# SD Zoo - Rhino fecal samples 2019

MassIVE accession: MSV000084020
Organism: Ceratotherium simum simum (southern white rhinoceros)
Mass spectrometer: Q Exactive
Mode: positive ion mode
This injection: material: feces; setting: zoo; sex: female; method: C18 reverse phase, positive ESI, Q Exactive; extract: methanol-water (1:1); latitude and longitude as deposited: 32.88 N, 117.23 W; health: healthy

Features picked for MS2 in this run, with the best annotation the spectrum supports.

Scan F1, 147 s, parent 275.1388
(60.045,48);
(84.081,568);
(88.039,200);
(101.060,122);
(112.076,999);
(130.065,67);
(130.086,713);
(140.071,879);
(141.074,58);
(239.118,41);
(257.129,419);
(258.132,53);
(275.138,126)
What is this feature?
Ion C15H19N2O3+, likely [M+H]+ of C15H18N2O3; structure open.
Assigned peaks: 60.045 C2H6NO+ | 84.081 C5H10N+ | 88.039 C3H6NO2+ | 101.060 C5H9O2+ | 112.076 C6H10NO+ | 130.065 C9H8N+ | 130.086 C6H12NO2+ | 140.071 C7H10NO2+ | 239.118 C15H15N2O+ loss of 2 H2O | 257.129 C15H17N2O2+ loss of H2O | 275.138 C15H19N2O3+ (precursor)
Possible structures for C15H18N2O3 [M+H]+ (probability): O=C(O)CCCCNCC(=O)c1c[nH]c2ccccc12 (in silico) (0.10) | not listed (0.90)

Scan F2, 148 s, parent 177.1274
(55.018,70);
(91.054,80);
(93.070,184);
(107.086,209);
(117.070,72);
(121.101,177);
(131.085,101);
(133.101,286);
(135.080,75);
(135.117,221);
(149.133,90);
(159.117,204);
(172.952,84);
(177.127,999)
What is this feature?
Formula only (level 4): ion C12H17O+; adduct uncertain.
Assigned peaks: 55.018 C3H3O+ | 91.054 C7H7+ loss of C5H10O | 93.070 C7H9+ loss of C5H8O | 107.086 C8H11+ loss of C4H6O | 117.070 C9H9+ loss of C3H8O | 121.101 C9H13+ loss of C3H4O | 131.085 C10H11+ loss of C2H6O | 133.101 C10H13+ loss of C2H4O | 135.080 C9H11O+ loss of C3H6 | 135.117 C10H15+ loss of C2H2O | 149.133 C11H17+ loss of CO | 159.117 C12H15+ loss of H2O | 177.127 C12H17O+ (precursor)

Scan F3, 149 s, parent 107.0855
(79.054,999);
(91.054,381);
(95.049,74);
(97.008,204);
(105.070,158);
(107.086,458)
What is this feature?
Composition C8H11+; not identified further.
Assigned peaks: 79.054 C6H7+ loss of C2H4 | 91.054 C7H7+ loss of CH4 | 107.086 C8H11+ (precursor)
Possible structures for C8H12O [M+H-H2O]+ (probability): 2,5-dimethylcyclohexa-2,4-dien-1-ol, CC1=CC=C(C)C(O)C1 (0.07) | 1,5-dimethylcyclohexa-2,4-dien-1-ol, CC1=CC=CC(C)(O)C1 (0.06) | 1,4-dimethylcyclohexa-2,4-dien-1-ol, CC1=CCC(C)(O)C=C1 (0.05) | not listed (0.82)

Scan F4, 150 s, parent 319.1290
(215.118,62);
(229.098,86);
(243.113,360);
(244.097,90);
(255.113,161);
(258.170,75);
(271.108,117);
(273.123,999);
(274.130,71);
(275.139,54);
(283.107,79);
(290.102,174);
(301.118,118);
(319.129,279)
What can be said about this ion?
Ion C16H19N2O5+, likely [M+H]+ of C16H18N2O5; structure open.
Assigned peaks: 215.118 C13H15N2O+ | 229.098 C13H13N2O2+ loss of C3H6O3 | 243.113 C14H15N2O2+ loss of C2H4O3 | 244.097 C14H14NO3+ loss of C2H5NO2 | 255.113 C15H15N2O2+ loss of CH2O2 + H2O | 271.108 C15H15N2O3+ loss of CH4O2 | 273.123 C15H17N2O3+ loss of CH2O2 | 275.139 C15H19N2O3+ loss of CO2 | 283.107 C16H15N2O3+ loss of 2 H2O | 290.102 C15H16NO5+ loss of CH3N | 301.118 C16H17N2O4+ loss of H2O | 319.129 C16H19N2O5+ (precursor)
Possible structures for C16H18N2O5 [M+H]+ (probability): COc1ccc2[nH]c3c(c2c1)CCNC3(CCC(=O)O)C(=O)O (0.24) | not listed (0.76)

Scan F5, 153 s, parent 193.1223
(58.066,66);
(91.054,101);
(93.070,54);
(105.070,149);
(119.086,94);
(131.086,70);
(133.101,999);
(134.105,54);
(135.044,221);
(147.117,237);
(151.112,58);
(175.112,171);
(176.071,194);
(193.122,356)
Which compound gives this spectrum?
Composition C12H17O2+; not identified further.
Assigned peaks: 91.054 C7H7+ | 93.070 C7H9+ | 105.070 C8H9+ loss of C4H8O2 | 119.086 C9H11+ loss of C3H6O2 | 131.086 C10H11+ loss of C2H6O2 | 133.101 C10H13+ loss of C2H4O2 | 135.044 C8H7O2+ loss of C4H10 | 147.117 C11H15+ loss of CH2O2 | 151.112 C10H15O+ loss of C2H2O | 175.112 C12H15O+ loss of H2O | 193.122 C12H17O2+ (precursor)
Possible structures for C12H16O2 [M+H]+ (probability): CC(=O)OC1CC2CC1C1CC=CC21 (0.21) | C=C(C)C1C=CC2(C)OC(=O)CC2C1 (0.06) | not listed (0.73)

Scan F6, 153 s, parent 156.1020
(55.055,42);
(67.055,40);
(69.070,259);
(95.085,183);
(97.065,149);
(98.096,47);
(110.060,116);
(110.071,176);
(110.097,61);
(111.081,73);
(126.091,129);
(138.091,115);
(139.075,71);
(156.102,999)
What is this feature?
Composition C8H14NO2+; not identified further.
Assigned peaks: 55.055 C4H7+ | 67.055 C5H7+ loss of C3H7NO2 | 69.070 C5H9+ loss of C3H5NO2 | 95.085 C7H11+ loss of CH3NO2 | 97.065 C6H9O+ loss of C2H5NO | 98.096 C6H12N+ loss of C2H2O2 | 110.060 C6H8NO+ loss of C2H6O | 110.097 C7H12N+ loss of CH2O2 | 111.081 C7H11O+ loss of CH3NO | 126.091 C7H12NO+ loss of CH2O | 138.091 C8H12NO+ loss of H2O | 139.075 C8H11O2+ loss of NH3 | 156.102 C8H14NO2+ (precursor)

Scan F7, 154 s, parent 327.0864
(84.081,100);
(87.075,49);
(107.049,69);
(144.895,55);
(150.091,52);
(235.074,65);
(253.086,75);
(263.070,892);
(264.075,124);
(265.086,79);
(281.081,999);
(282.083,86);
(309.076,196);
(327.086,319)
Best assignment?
Ion C18H15O6+, likely [M+H]+ of C18H14O6; structure open.
Assigned peaks: 107.049 C7H7O+ | 253.086 C16H13O3+ loss of C2H2O3 | 263.070 C17H11O3+ loss of CH2O2 + H2O | 265.086 C17H13O3+ loss of CH2O3 | 281.081 C17H13O4+ loss of CH2O2 | 309.076 C18H13O5+ loss of H2O | 327.086 C18H15O6+ (precursor)

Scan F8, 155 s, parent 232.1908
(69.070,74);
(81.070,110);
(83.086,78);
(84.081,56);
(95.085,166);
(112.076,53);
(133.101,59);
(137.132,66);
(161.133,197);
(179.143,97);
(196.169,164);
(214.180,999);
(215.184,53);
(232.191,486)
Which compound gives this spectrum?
Ion C12H26NO3+, likely [M+H]+ of C12H25NO3; structure open.
Assigned peaks: 69.070 C5H9+ | 81.070 C6H9+ | 83.086 C6H11+ | 84.081 C5H10N+ | 95.085 C7H11+ | 112.076 C6H10NO+ | 133.101 C10H13+ loss of C2H13NO3 | 137.132 C10H17+ loss of C2H9NO3 | 161.133 C12H17+ loss of H9NO3 | 179.143 C12H19O+ loss of 2 H2O + NH3 | 196.169 C12H22NO+ loss of 2 H2O | 214.180 C12H24NO2+ loss of H2O | 232.191 C12H26NO3+ (precursor)

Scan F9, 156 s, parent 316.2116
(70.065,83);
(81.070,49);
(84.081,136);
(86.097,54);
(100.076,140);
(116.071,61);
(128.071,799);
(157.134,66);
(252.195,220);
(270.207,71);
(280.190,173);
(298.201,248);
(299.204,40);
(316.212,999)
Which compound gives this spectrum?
Ion C16H30NO5+, likely [M+H]+ of C16H29NO5; structure open.
Assigned peaks: 70.065 C4H8N+ | 81.070 C6H9+ | 84.081 C5H10N+ | 86.097 C5H12N+ | 100.076 C5H10NO+ | 116.071 C5H10NO2+ | 128.071 C6H10NO2+ | 252.195 C15H26NO2+ loss of CH2O2 + H2O | 270.207 C15H28NO3+ loss of CH2O2 | 280.190 C16H26NO3+ loss of 2 H2O | 298.201 C16H28NO4+ loss of H2O | 316.212 C16H30NO5+ (precursor)

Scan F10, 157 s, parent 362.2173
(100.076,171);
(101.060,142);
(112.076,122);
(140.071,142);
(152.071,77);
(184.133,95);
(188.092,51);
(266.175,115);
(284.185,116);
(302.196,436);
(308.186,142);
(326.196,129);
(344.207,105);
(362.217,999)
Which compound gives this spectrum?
Ion C17H32NO7+, likely [M+H]+ of C17H31NO7; structure open.
Assigned peaks: 100.076 C5H10NO+ | 101.060 C5H9O2+ | 112.076 C6H10NO+ | 140.071 C7H10NO2+ | 152.071 C8H10NO2+ | 184.133 C10H18NO2+ | 188.092 C8H14NO4+ | 266.175 C15H24NO3+ loss of C2H8O4 | 284.185 C15H26NO4+ loss of C2H6O3 | 302.196 C15H28NO5+ loss of C2H4O2 | 308.186 C17H26NO4+ loss of 3 H2O | 326.196 C17H28NO5+ loss of 2 H2O | 344.207 C17H30NO6+ loss of H2O | 362.217 C17H32NO7+ (precursor)

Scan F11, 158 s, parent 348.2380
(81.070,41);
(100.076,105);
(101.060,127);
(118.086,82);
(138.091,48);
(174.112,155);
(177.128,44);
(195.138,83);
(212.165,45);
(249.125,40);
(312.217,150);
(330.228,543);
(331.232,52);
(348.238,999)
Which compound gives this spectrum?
Ion C17H34NO6+, likely [M+H]+ of C17H33NO6; structure open. Class: Fatty Acyls.
Assigned peaks: 81.070 C6H9+ | 100.076 C5H10NO+ | 101.060 C5H9O2+ | 118.086 C5H12NO2+ | 138.091 C8H12NO+ | 174.112 C8H16NO3+ | 177.128 C12H17O+ | 212.165 C12H22NO2+ | 312.217 C17H30NO4+ loss of 2 H2O | 330.228 C17H32NO5+ loss of H2O | 348.238 C17H34NO6+ (precursor)

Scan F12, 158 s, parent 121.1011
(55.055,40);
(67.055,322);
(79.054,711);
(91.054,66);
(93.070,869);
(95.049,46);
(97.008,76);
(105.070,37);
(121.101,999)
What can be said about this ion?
Composition C9H13+; not identified further. Possibly formed in the source.
Assigned peaks: 55.055 C4H7+ loss of C5H6 | 67.055 C5H7+ loss of C4H6 | 79.054 C6H7+ loss of C3H6 | 91.054 C7H7+ loss of C2H6 | 93.070 C7H9+ loss of C2H4 | 105.070 C8H9+ loss of CH4 | 121.101 C9H13+ (precursor)
